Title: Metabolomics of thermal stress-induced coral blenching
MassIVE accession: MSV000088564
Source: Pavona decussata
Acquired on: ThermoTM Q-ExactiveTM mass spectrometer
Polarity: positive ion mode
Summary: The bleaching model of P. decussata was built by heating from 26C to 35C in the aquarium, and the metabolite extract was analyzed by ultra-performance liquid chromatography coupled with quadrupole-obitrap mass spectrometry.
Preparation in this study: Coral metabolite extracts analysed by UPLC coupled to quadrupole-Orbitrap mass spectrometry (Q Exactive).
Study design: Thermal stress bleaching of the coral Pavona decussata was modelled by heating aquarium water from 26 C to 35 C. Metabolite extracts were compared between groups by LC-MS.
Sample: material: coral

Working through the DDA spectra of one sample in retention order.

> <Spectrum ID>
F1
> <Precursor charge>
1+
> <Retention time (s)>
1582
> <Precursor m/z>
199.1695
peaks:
* 55.055, 63 = C4H7+
* 57.071, 99 = C4H9+
* 69.070, 886 = C5H9+
* 74.097, 91
* 83.086, 123 = C6H11+
* 84.960, 421
* 102.971, 100
* 106.066, 153
* 111.117, 999 = C8H15+
* 120.981, 53
* 122.929, 52
* 144.995, 55
Interpretation: Composition C12H23O2+; not identified further.
Candidates, with the chance of each: CC(C)C(=O)OCC(C)(C)C(O)C(C)C as [M+H-H2O]+ 0.16; (1-hydroxy-2,2,4-trimethylpentan-3-yl) 2-methylpropanoate, CC(C)C(=O)OC(C(C)C)C(C)(C)CO as [M+H-H2O]+ 0.07; [(Z)-oct-5-enyl] 2-methylpropanoate, CCC=CCCCCOC(=O)C(C)C as [M+H]+ 0.04; not listed 0.73

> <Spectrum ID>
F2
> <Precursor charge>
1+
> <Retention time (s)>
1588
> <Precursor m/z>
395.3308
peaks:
* 57.070, 234 = C4H9+
* 69.070, 710 = C5H9+
* 81.070, 301 = C6H9+
* 83.086, 310 = C6H11+
* 95.086, 371 = C7H11+
* 97.102, 273 = C7H13+
* 109.102, 255 = C8H13+
* 123.117, 231 = C9H15+
* 185.133, 273 = C14H17+
* 199.148, 373 = C15H19+
* 211.148, 494 = C16H19+
* 225.164, 261 = C17H21+
* 251.179, 286 = C19H23+
* 253.196, 304 = C19H25+
* 293.227, 368 = C22H29+
* 311.237, 312 = C22H31O+
* 377.320, 948 = C28H41+
* 395.331, 999 = C28H43O+ (precursor)
Interpretation: Composition C28H43O+; not identified further. Class: Steroids and steroid derivatives.

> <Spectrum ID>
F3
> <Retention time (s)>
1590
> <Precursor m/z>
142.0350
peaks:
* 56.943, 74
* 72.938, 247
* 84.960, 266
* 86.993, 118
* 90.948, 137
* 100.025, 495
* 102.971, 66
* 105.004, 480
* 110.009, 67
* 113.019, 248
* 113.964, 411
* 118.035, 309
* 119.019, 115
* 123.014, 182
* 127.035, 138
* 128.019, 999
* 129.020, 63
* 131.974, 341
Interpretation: Not annotated.

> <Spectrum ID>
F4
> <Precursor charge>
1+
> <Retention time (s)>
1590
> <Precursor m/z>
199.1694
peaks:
* 55.055, 129 = C4H7+
* 57.071, 69 = C4H9+
* 69.070, 999 = C5H9+
* 71.050, 80 = C4H7O+
* 74.097, 61
* 83.086, 102 = C6H11+
* 84.960, 644
* 102.971, 128
* 106.065, 140
* 111.117, 968 = C8H15+
* 120.981, 60
* 123.081, 75
* 180.234, 49
* 185.067, 56
* 187.009, 71
Interpretation: Composition C12H23O2+; not identified further.
Candidates, with the chance of each: CC(C)C(=O)OCC(C)(C)C(O)C(C)C as [M+H-H2O]+ 0.16; (1-hydroxy-2,2,4-trimethylpentan-3-yl) 2-methylpropanoate, CC(C)C(=O)OC(C(C)C)C(C)(C)CO as [M+H-H2O]+ 0.07; [(Z)-oct-5-enyl] 2-methylpropanoate, CCC=CCCCCOC(=O)C(C)C as [M+H]+ 0.04; not listed 0.73

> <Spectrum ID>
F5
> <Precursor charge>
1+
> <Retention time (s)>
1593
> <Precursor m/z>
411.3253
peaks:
* 57.071, 88 = C4H9+
* 67.055, 101 = C5H7+
* 69.070, 113 = C5H9+
* 81.070, 143 = C6H9+
* 83.086, 92 = C6H11+
* 93.070, 105 = C7H9+
* 95.086, 199 = C7H11+
* 97.101, 114 = C7H13+
* 105.070, 94 = C8H9+
* 109.101, 135 = C8H13+
* 119.086, 88 = C9H11+
* 121.101, 113 = C9H13+
* 131.086, 113 = C10H11+
* 135.117, 98 = C10H15+
* 145.101, 102 = C11H13+
* 219.174, 417 = C15H23O+
* 336.147, 88
* 411.325, 999 = C28H43O2+ (precursor)
Interpretation: The ion is best explained as C28H43O2+.
